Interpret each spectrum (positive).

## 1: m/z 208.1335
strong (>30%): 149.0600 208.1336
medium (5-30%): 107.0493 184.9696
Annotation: Fragments: 149.0600 C9H9O2+, 107.0493 C7H7O+. Composition C12H18NO2+; not identified further. (p = 1.00). Observed at 92 s.

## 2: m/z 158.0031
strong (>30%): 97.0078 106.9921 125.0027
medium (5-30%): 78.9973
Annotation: No confident match or formula. Observed at 100 s.

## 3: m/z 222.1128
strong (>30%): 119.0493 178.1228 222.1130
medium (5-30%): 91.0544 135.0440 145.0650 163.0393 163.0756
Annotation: Assigned ions: 178.1228 C11H16NO+, 163.0756 C10H11O2+, 163.0393 C9H7O3+, 135.0440 C8H7O2+, 119.0493 C8H7O+, 91.0544 C7H7+. Composition C12H16NO3+; not identified further. (p = 0.98). Observed at 100 s.

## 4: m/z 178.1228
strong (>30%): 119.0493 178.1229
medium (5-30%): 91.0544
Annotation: Main product ions: 119.0493 C8H7O+, 91.0544 C7H7+. Composition C11H16NO+; not identified further. (p = 0.99). Observed at 108 s.

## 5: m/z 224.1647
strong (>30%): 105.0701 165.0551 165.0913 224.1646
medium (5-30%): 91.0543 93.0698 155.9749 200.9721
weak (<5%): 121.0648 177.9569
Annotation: Assigned ions: 165.0913 C10H13O2+, 121.0648 C8H9O+, 105.0701 C8H9+, 93.0698 C7H9+, 91.0543 C7H7+. Composition C13H22NO2+; not identified further. (p = 1.00). Observed at 110 s.

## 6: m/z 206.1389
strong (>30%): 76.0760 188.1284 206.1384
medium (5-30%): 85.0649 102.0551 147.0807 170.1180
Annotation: [M+H]+, C9H19NO4, CC(C)(CO)C(O)C(=O)NCCCO, Dexpanthenol [level 2]. Class: Lipids and lipid-like molecules / Fatty Acyls. Observed at 116 s.

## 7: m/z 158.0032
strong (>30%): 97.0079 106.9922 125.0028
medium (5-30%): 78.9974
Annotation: No confident match or formula. Observed at 127 s.

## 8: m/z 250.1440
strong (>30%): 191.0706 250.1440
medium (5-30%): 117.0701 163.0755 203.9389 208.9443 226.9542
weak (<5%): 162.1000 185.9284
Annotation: Peaks explained: 191.0706 C11H11O3+, 163.0755 C10H11O2+, 117.0701 C9H9+. Composition C14H20NO3+; not identified further. (p = 1.00). Observed at 127 s.

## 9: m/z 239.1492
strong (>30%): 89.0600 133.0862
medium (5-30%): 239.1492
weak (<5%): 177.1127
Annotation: Fragments: 177.1127 C8H17O4+, 133.0862 C6H13O3+, 89.0600 C4H9O2+. Composition C10H23O6+; not identified further. Class: Organooxygen compounds. May be an in-source fragment. (p = 1.00). Observed at 149 s.

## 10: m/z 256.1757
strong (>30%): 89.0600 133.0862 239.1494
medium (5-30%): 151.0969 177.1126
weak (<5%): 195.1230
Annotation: Peaks explained: 239.1494 C10H23O6+, 177.1126 C8H17O4+, 133.0862 C6H13O3+, 89.0600 C4H9O2+. C10H22O6, seen as [M+NH4]+; assigned to pentaethylene glycol, OCCOCCOCCOCCOCCO. Class: Organooxygen compounds. (p = 0.91). Observed at 149 s.
Chance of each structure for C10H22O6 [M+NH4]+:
- pentaethylene glycol, OCCOCCOCCOCCOCCO 91%
- something else 9%

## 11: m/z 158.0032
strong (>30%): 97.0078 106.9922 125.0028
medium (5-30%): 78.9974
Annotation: Unassigned. Observed at 154 s.

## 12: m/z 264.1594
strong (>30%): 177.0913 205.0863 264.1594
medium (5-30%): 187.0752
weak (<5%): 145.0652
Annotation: Assigned ions: 205.0863 C12H13O3+, 187.0752 C12H11O2+, 177.0913 C11H13O2+, 145.0652 C10H9O+. Composition C15H22NO3+; not identified further. (p = 1.00). Observed at 161 s.

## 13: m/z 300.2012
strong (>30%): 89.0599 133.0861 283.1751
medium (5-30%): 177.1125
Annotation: Peaks explained: 283.1751 C12H27O7+, 133.0861 C6H13O3+, 89.0599 C4H9O2+. C12H26O7, seen as [M+NH4]+; assigned to Hexaethylene glycol, OCCOCCOCCOCCOCCOCCO. Class: Organooxygen compounds. (p = 0.95). Observed at 168 s.
Chance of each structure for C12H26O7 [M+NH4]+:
- Hexaethylene glycol, OCCOCCOCCOCCOCCOCCO 95%
- something else 5%

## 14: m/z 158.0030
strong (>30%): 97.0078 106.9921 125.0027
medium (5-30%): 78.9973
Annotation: Unknown. Observed at 176 s.

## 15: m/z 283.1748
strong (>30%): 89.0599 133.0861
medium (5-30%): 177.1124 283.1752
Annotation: Peaks explained: 177.1124 C8H17O4+, 133.0861 C6H13O3+, 89.0599 C4H9O2+. Putatively Hexaethylene glycol (C12H26O7, [M+H]+): C(COCCOCCO)OCCOCCOCCO. Belongs to Organic oxygen compounds / Organooxygen compounds. Observed at 177 s.

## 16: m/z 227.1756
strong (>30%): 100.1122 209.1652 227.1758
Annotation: Fragments: 209.1652 C12H21N2O+, 100.1122 C6H14N+. Composition C12H23N2O2+; not identified further. (p = 1.00). Observed at 177 s.

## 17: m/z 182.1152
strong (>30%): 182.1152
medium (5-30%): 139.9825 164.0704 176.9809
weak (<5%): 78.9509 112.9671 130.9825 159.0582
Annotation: Not annotated. Observed at 193 s.

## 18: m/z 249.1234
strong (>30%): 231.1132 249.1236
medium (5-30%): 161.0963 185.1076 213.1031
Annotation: Main product ions: 231.1132 C13H15N2O2+, 185.1076 C12H13N2+. C13H17N2O3+; most likely C13H16N2O3 as [M+H]+. No structure assigned. (p = 0.94). Observed at 194 s.
Chance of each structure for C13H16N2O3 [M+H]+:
- 3-butyl-2-oxo-3,4-dihydro-1H-quinoxaline-5-carboxylic acid, CCCCC1Nc2c(cccc2C(=O)O)NC1=O 13%
- CC(C)CC1Nc2cccc(C(=O)O)c2NC1=O 4%
- something else 83%

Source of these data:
MS platform: Q-Exactive
Run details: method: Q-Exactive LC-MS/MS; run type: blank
Title: DOM Scripps Pier - 02162016
